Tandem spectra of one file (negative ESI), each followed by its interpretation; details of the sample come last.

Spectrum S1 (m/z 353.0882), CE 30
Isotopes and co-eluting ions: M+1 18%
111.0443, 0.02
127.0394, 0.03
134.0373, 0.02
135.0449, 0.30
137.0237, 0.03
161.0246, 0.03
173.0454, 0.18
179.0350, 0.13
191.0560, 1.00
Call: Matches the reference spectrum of Chlorogenic Acid. Formula C16H18O9, ion [M-H]-, structure O=C(C=Cc1ccc(O)c(O)c1)OC1CC(O)(C(=O)O)CC(O)C1O. Could also be Cryptochlorogenic acid (O=C(C=Cc1ccc(O)c(O)c1)OC1C(O)CC(O)(C(=O)O)CC1O). Belongs to Organooxygen compounds. Elutes at 3.5 min.
Peaks: 135.0449 = C8H7O2-; 161.0246 = C9H5O3-; 173.0454 = C7H9O5-; 179.0350 = C9H7O4-; 191.0560 = C7H11O6-

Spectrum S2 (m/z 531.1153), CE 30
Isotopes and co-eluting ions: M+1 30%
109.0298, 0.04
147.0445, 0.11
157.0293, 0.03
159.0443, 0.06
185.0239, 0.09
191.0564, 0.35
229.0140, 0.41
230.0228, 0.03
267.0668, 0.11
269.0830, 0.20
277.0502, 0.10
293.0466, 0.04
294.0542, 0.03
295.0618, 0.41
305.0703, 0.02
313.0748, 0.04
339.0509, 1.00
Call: The ion is C25H23O13-. Elutes at 3.5 min.
Peaks: 109.0298 = C6H5O2-; 147.0445 = C9H7O2-; 159.0443 = C10H7O2-; 191.0564 = C7H11O6-; 267.0668 = C16H11O4-; 269.0830 = C16H13O4-; 277.0502 = C17H9O4-; 293.0466 = C17H9O5-; 295.0618 = C17H11O5-; 339.0509 = C18H11O7-

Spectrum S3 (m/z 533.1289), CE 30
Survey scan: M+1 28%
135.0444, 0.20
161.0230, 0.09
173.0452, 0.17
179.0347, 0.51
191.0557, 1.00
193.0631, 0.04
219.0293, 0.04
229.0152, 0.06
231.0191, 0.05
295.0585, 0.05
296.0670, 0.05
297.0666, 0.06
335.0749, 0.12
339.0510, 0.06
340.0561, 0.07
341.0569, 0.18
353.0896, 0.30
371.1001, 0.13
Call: The ion is C25H25O13-. Likely class: Organooxygen compounds. Elutes at 3.5 min.
Peaks: 135.0444 = C8H7O2-; 173.0452 = C7H9O5-; 179.0347 = C9H7O4-; 191.0557 = C7H11O6-; 219.0293 = C11H7O5-; 339.0510 = C18H11O7-

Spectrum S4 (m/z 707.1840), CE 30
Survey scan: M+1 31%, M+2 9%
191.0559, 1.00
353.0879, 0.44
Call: The ion is C32H35O18-. Likely class: Organooxygen compounds. Elutes at 3.6 min.
Peaks: 191.0559 = C7H11O6-; 353.0879 = C16H17O9-

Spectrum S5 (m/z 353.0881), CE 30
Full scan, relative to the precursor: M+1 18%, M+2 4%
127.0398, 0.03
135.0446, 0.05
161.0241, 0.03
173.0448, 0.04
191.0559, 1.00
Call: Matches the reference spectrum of Chlorogenic Acid. Formula C16H18O9, ion [M-H]-, structure O=C(C=Cc1ccc(O)c(O)c1)OC1CC(O)(C(=O)O)CC(O)C1O. The spectrum does not separate it from 1-Caffeoylquinic acid (O=C(C=Cc1ccc(O)c(O)c1)OC1(C(=O)O)CC(O)C(O)C(O)C1). Compound class: Organic oxygen compounds / Organooxygen compounds. Elutes at 3.6 min.
Peaks: 127.0398 = C6H7O3-; 135.0446 = C8H7O2-; 161.0241 = C9H5O3-; 173.0448 = C7H9O5-; 191.0559 = C7H11O6-

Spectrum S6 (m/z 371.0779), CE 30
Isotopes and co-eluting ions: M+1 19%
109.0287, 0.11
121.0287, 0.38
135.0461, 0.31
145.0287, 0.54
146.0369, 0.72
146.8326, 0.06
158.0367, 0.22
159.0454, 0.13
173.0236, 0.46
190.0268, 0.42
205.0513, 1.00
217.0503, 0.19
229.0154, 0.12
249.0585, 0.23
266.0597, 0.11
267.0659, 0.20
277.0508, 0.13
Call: Likely formula C19H16O8 ([M-H]-, ion C19H15O8-). Elutes at 3.7 min.
Peaks: 109.0287 = C6H5O2-; 121.0287 = C7H5O2-; 145.0287 = C9H5O2-; 146.0369 = C9H6O2-•; 158.0367 = C10H6O2-•; 159.0454 = C10H7O2-; 190.0268 = C10H6O4-•; 205.0513 = C11H9O4-; 217.0503 = C12H9O4-; 267.0659 = C16H11O4-; 277.0508 = C17H9O4- loss of C2H6O4
Chance of each structure for C19H16O8 [M-H]-: COC(=O)C1OC(=O)C(=Cc2ccc(O)c(O)c2)C1c1ccc(O)c(O)c1, p=0.07; COC(=O)C1C(=Cc2ccc(O)c(O)c2)C(=O)OC1c1ccc(O)c(O)c1 (in silico), p=0.07; none of these, p=0.86

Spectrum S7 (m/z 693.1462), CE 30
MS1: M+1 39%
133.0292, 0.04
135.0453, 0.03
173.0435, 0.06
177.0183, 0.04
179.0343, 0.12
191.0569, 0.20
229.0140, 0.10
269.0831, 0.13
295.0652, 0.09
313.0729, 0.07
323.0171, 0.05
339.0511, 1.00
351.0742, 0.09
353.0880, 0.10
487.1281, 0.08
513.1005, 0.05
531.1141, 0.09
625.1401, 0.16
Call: Likely formula C34H30O16 ([M-H]-, ion C34H29O16-). Elutes at 3.7 min.
Peaks: 179.0343 = C9H7O4-; 295.0652 = C10H15O10-; 313.0729 = C17H13O6-; 339.0511 = C18H11O7-; 353.0880 = C16H17O9-; 513.1005 = C25H21O12-; 531.1141 = C25H23O13-

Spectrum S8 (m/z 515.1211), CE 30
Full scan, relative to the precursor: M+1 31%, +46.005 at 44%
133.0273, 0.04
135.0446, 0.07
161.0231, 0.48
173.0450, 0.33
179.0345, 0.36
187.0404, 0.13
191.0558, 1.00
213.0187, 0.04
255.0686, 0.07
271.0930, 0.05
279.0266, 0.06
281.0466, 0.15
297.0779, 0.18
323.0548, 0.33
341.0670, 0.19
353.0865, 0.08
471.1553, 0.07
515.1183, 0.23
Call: The ion is C25H23O12-. Likely class: Organooxygen compounds. May be an in-source fragment. Elutes at 3.7 min.
Peaks: 135.0446 = C8H7O2-; 173.0450 = C7H9O5-; 179.0345 = C9H7O4-; 187.0404 = C11H7O3-; 191.0558 = C7H11O6-; 281.0466 = C16H9O5-; 297.0779 = C17H13O5-; 323.0548 = C18H11O6-; 341.0670 = C18H13O7-; 353.0865 = C16H17O9-; 515.1183 = C25H23O12- precursor

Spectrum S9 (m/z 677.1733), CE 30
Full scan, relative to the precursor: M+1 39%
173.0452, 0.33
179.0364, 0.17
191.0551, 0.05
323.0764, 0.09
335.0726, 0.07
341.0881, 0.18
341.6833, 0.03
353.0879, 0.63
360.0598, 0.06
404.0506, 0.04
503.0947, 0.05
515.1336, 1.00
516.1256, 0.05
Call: Likely formula C31H34O17 ([M-H]-, ion C31H33O17-). Likely class: Organooxygen compounds. Elutes at 3.8 min.
Peaks: 173.0452 = C7H9O5-; 191.0551 = C7H11O6-; 323.0764 = C15H15O8-; 341.0881 = C15H17O9-; 353.0879 = C16H17O9-; 515.1336 = C29H23O9-
Chance of each structure for C31H34O17 [M-H]-: O=C(C=Cc1ccc(O)c(O)c1)OC1CC(O)(C(=O)O)CC(O)C1OC(=O)C=Cc1ccc(OC2OC(CO)C(O)C(O)C2O)c(O)c1, p=0.16; O=C(C=Cc1ccc(OC2OC(CO)C(O)C(O)C2O)c(O)c1)OC1CC(OC(=O)C=Cc2ccc(O)c(O)c2)(C(=O)O)CC(O)C1O, p=0.04; none of these, p=0.80

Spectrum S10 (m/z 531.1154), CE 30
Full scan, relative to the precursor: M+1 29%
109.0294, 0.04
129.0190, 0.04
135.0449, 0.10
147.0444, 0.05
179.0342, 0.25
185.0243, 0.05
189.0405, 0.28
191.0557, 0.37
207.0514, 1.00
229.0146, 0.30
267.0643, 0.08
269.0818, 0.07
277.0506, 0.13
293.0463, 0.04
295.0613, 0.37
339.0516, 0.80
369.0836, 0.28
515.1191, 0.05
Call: Likely formula C25H24O13 ([M-H]-, ion C25H23O13-). Elutes at 3.8 min.
Peaks: 109.0294 = C6H5O2-; 135.0449 = C8H7O2-; 147.0444 = C9H7O2-; 179.0342 = C9H7O4-; 189.0405 = C7H9O6-; 191.0557 = C7H11O6-; 207.0514 = C7H11O7-; 269.0818 = C16H13O4-; 277.0506 = C17H9O4-; 295.0613 = C17H11O5-; 339.0516 = C18H11O7-; 369.0836 = C16H17O10-
Chance of each structure for C25H24O13 [M-H]-: O=C(O)CC1OCC(O)C(O)C1OC(=O)C1=Cc2cc(O)c(O)cc2C(c2ccc(O)c(O)c2)C1C(=O)O, p=0.33; none of these, p=0.67

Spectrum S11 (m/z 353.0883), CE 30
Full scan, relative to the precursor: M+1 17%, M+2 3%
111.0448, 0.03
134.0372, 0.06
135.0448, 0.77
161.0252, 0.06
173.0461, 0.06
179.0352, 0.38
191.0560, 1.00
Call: Putatively Chlorogenic Acid (C16H18O9, [M-H]-): Oc1ccc(C=CC(=O)OC2CC(O)(C(=O)O)CC(O)C2O)cc1O. Class: Organic oxygen compounds / Organooxygen compounds. Possibly an in-source product of S9. Elutes at 3.8 min.
Peaks: 111.0448 = C6H7O2-; 135.0448 = C8H7O2-; 173.0461 = C7H9O5-; 179.0352 = C9H7O4- caffeate; 191.0560 = C7H11O6- quinate

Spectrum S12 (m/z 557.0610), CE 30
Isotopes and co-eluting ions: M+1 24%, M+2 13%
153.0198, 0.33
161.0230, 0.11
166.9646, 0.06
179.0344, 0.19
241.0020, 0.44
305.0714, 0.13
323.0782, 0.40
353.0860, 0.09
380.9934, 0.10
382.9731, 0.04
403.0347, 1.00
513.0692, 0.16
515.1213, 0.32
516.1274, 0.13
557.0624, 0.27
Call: Likely formula C22H22O15S ([M-H]-, ion C22H21O15S-). Elutes at 3.8 min.
Peaks: 153.0198 = C7H5O4-; 166.9646 = C3H3O6S-; 179.0344 = C9H7O4-; 241.0020 = C6H9O8S-; 323.0782 = C15H15O8-; 403.0347 = C15H15O11S-; 513.0692 = C21H21O13S- loss of CO2; 557.0624 = C22H21O15S- precursor
Chance of each structure for C22H22O15S [M-H]-: O=C(C=Cc1ccc(O)c(O)c1)OCC1OC(Oc2ccc(C(=O)O)cc2O)C(O)C(OS(=O)(=O)O)C1O (in silico), p=0.10; none of these, p=0.90

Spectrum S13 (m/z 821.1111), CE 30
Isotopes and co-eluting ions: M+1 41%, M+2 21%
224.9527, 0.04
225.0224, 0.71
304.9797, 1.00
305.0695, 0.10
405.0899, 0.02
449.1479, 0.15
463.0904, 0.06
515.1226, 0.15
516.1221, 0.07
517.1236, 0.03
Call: Unassigned. Elutes at 3.9 min.

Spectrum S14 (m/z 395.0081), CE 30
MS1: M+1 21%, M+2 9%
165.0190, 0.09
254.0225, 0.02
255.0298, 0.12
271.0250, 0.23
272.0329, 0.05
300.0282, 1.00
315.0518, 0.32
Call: The ion is C16H11O10S-. Likely class: Flavonoids. Elutes at 4.0 min.
Peaks: 165.0190 = C8H5O4-; 300.0282 = C15H8O7-•; 315.0518 = C16H11O7- loss of SO3

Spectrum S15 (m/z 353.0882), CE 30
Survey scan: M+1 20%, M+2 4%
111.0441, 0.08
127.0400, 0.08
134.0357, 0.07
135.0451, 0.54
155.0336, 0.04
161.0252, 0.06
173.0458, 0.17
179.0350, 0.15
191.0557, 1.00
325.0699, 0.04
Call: [M-H]-, C16H18O9, O=C(C=Cc1ccc(O)c(O)c1)OC1CC(O)(C(=O)O)CC(O)C1O, Chlorogenic Acid [level 2] Could also be Cryptochlorogenic acid (O=C(C=Cc1ccc(O)c(O)c1)OC1C(O)CC(O)(C(=O)O)CC1O). Belongs to Organic oxygen compounds / Organooxygen compounds. Elutes at 4.0 min.
Peaks: 111.0441 = C6H7O2-; 127.0400 = C6H7O3-; 135.0451 = C8H7O2-; 173.0458 = C7H9O5-; 179.0350 = C9H7O4-; 191.0557 = C7H11O6-

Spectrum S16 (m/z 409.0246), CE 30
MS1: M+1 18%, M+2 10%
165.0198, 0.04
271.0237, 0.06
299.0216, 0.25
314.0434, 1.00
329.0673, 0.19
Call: Likely formula C17H14O10S ([M-H]-, ion C17H13O10S-). Likely class: Flavonoids. Elutes at 4.0 min.
Peaks: 314.0434 = C16H10O7-•; 329.0673 = C17H13O7- loss of SO3

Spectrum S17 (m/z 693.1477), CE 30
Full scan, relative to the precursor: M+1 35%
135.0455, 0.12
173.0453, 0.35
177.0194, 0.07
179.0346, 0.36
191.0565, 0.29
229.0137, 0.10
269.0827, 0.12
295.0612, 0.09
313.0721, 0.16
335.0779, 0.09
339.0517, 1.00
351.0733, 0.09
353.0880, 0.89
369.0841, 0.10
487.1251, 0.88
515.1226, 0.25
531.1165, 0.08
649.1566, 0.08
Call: The ion is C34H29O16-. Elutes at 4.0 min.
Peaks: 135.0455 = C8H7O2-; 173.0453 = C7H9O5-; 177.0194 = C9H5O4-; 179.0346 = C9H7O4-; 191.0565 = C7H11O6-; 269.0827 = C16H13O4-; 295.0612 = C17H11O5-; 313.0721 = C17H13O6-; 335.0779 = C16H15O8-; 339.0517 = C18H11O7-; 351.0733 = C16H15O9-; 353.0880 = C16H17O9-; 369.0841 = C16H17O10-; 487.1251 = C24H23O11-; 531.1165 = C25H23O13-; 649.1566 = C33H29O14- loss of CO2

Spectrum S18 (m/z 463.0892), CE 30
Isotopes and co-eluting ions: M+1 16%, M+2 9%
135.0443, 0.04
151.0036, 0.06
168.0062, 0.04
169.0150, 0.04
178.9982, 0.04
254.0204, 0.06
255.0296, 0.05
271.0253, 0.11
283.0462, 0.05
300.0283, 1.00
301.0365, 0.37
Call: Neutral formula C21H20O12 ([M-H]-); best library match Hyperoside, SMILES O=c1c(OC2OC(CO)C(O)C(O)C2O)c(-c2ccc(O)c(O)c2)oc2cc(O)cc(O)c12. Ambiguous: Isoquercitroside (O=c1c(OC2OC(C(O)CO)C(O)C2O)c(-c2ccc(O)c(O)c2)oc2cc(O)cc(O)c12) fits too. Compound class: Phenylpropanoids and polyketides / Flavonoids. Elutes at 4.0 min.
Peaks: 300.0283 = C15H8O7-•; 301.0365 = C15H9O7-

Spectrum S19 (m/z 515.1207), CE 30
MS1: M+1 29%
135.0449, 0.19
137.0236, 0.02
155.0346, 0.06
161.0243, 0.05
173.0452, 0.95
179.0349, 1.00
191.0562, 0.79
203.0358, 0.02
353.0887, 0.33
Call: [M-H]-, C25H24O12, O=C(C=Cc1ccc(O)c(O)c1)OC1CC(O)(C(=O)O)CC(O)C1OC(=O)C=Cc1ccc(O)c(O)c1, 3,4-di-O-caffeoylquinic acid [level 2]. (Organooxygen compounds). Elutes at 4.1 min.
Peaks: 135.0449 = C8H7O2-; 137.0236 = C7H5O3-; 155.0346 = C7H7O4-; 161.0243 = C9H5O3-; 173.0452 = C7H9O5-; 179.0349 = C9H7O4- caffeate; 191.0562 = C7H11O6- quinate; 353.0887 = C16H17O9-

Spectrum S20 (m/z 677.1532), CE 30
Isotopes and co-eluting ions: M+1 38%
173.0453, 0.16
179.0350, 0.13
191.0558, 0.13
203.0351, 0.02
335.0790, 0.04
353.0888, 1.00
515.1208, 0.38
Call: [M-H]- of 3,4,5-tricaffeoylquinic acid (C34H30O15); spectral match. c1cc(O)c(O)cc1C=CC(=O)OC1CC(O)(C(=O)O)CC(OC(=O)C=Cc2ccc(O)c(O)c2)C1OC(=O)C=Cc1ccc(O)c(O)c1. Compound class: Organic oxygen compounds / Organooxygen compounds. Elutes at 4.1 min.
Peaks: 173.0453 = C7H9O5-; 179.0350 = C9H7O4- caffeate; 191.0558 = C7H11O6- quinate; 203.0351 = C11H7O4-; 353.0888 = C16H17O9-; 515.1208 = C25H23O12-

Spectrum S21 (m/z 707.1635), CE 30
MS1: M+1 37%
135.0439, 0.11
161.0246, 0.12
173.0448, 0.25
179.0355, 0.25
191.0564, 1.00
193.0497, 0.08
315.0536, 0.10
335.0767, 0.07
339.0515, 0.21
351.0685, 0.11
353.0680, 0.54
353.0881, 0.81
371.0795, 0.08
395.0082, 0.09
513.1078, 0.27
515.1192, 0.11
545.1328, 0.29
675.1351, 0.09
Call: The ion is C35H31O16-. Elutes at 4.2 min.
Peaks: 161.0246 = C9H5O3-; 173.0448 = C7H9O5-; 179.0355 = C9H7O4-; 191.0564 = C7H11O6-; 193.0497 = C10H9O4-; 335.0767 = C16H15O8-; 339.0515 = C18H11O7-; 353.0680 = C19H13O7-; 353.0881 = C16H17O9-; 395.0082 = C12H11O15-; 515.1192 = C25H23O12-; 675.1351 = C34H27O15- loss of CH4O

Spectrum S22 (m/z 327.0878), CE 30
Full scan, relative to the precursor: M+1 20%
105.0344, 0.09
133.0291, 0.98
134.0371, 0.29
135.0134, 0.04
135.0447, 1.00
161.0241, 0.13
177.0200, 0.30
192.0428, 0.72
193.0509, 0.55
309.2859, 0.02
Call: Likely formula C18H16O6 ([M-H]-, ion C18H15O6-). Elutes at 4.2 min.
Peaks: 105.0344 = C7H5O-; 133.0291 = C8H5O2-; 134.0371 = C8H6O2-•; 135.0447 = C8H7O2-; 161.0241 = C9H5O3-; 177.0200 = C9H5O4-; 192.0428 = C10H8O4-•; 193.0509 = C10H9O4-
Chance of each structure for C18H16O6 [M-H]-: COC(=O)C=Cc1ccc2c(c1)OCC(c1ccc(O)c(O)c1)O2 (in silico), p=0.13; COC(=O)C=Cc1cc(O)c2c(c1)CC(c1ccc(O)c(O)c1)O2, p=0.12; none of these, p=0.75

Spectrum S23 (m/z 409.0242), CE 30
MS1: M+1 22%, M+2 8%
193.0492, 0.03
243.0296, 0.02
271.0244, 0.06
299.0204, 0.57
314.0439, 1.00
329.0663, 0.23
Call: Likely formula C17H14O10S ([M-H]-, ion C17H13O10S-). Likely class: Flavonoids. Elutes at 4.2 min.
Peaks: 314.0439 = C16H10O7-•; 329.0663 = C17H13O7- loss of SO3

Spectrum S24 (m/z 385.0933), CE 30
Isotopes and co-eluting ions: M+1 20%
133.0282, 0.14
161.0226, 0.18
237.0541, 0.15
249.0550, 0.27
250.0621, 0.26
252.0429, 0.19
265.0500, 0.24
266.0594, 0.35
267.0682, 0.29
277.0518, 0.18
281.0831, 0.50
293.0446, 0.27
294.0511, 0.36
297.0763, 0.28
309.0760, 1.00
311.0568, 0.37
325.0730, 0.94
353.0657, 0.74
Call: The ion is C20H17O8-. Elutes at 4.2 min.
Peaks: 237.0541 = C15H9O3-; 249.0550 = C16H9O3-; 250.0621 = C16H10O3-•; 252.0429 = C15H8O4-•; 265.0500 = C16H9O4-; 266.0594 = C16H10O4-•; 281.0831 = C17H13O4-; 293.0446 = C17H9O5- loss of C3H8O3; 297.0763 = C17H13O5- loss of C3H4O3; 309.0760 = C18H13O5- loss of C2H4O3; 311.0568 = C17H11O6- loss of C3H6O2; 325.0730 = C18H13O6- loss of C2H4O2; 353.0657 = C19H13O7- loss of CH4O

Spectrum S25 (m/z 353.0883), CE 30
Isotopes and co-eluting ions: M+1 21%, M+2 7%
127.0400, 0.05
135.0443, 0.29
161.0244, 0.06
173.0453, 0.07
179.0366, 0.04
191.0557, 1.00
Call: C16H18O9, seen as [M-H]-. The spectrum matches Chlorogenic Acid, O=C(C=Cc1ccc(O)c(O)c1)OC1CC(O)(C(=O)O)CC(O)C1O (MSI level 2). The isomer 1-Caffeoylquinic acid (O=C(C=Cc1ccc(O)c(O)c1)OC1(C(=O)O)CC(O)C(O)C(O)C1) fits about as well. (Organooxygen compounds) Possibly an in-source product of S21. Elutes at 4.2 min.
Peaks: 127.0400 = C6H7O3-; 135.0443 = C8H7O2-; 161.0244 = C9H5O3-; 173.0453 = C7H9O5-; 191.0557 = C7H11O6-

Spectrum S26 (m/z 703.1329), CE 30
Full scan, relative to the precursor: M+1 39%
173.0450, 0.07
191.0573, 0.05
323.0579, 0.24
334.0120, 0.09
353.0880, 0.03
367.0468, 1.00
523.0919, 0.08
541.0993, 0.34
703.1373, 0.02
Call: No confident match or formula. Elutes at 4.2 min.

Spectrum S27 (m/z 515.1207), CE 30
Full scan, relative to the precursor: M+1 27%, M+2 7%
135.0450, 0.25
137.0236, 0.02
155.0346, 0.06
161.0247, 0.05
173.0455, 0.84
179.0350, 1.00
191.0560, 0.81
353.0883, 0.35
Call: [M-H]-, C25H24O12, O=C(C=Cc1ccc(O)c(O)c1)OC1CC(O)(C(=O)O)CC(O)C1OC(=O)C=Cc1ccc(O)c(O)c1, 3,4-di-O-caffeoylquinic acid [level 2] Could also be Isochlorogenic acid A (O=C(C=Cc1ccc(O)c(O)c1)OC1CC(O)(C(=O)O)CC(OC(=O)C=Cc2ccc(O)c(O)c2)C1O). Compound class: Organic oxygen compounds > Organooxygen compounds. Elutes at 4.3 min.
Peaks: 135.0450 = C8H7O2-; 137.0236 = C7H5O3-; 155.0346 = C7H7O4-; 161.0247 = C9H5O3-; 173.0455 = C7H9O5-; 179.0350 = C9H7O4-; 191.0560 = C7H11O6-; 353.0883 = C16H17O9-

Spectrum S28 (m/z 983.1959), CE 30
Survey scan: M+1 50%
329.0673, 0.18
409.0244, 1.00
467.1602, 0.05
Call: No confident match or formula. Elutes at 4.3 min.

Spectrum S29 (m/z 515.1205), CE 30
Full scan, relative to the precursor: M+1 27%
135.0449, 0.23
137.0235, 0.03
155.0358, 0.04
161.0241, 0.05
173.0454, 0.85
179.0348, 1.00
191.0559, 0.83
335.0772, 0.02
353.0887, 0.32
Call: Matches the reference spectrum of 3,4-di-O-caffeoylquinic acid. Formula C25H24O12, ion [M-H]-, structure C(=Cc1ccc(O)c(O)c1)C(=O)OC1C(O)CC(O)(C(=O)O)CC1OC(=O)C=Cc1ccc(O)c(O)c1. (Organooxygen compounds). Elutes at 4.3 min.
Peaks: 135.0449 = C8H7O2-; 137.0235 = C7H5O3-; 161.0241 = C9H5O3-; 173.0454 = C7H9O5-; 179.0348 = C9H7O4- caffeate; 191.0559 = C7H11O6- quinate; 335.0772 = C16H15O8-; 353.0887 = C16H17O9-

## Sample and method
Organism: Ipomoea batatas
Acquired on: Shimadzu LCMS-9030
This injection: material: leaves; method: reversed-phase C18, negative mode, Shimadzu LCMS-9030 qTOF; extract: 80% methanol; strain: Atacama; chromatography: Reversed phase; Shim pack Velox C18 (100 x 2.1 mm, 2.7 um)
Data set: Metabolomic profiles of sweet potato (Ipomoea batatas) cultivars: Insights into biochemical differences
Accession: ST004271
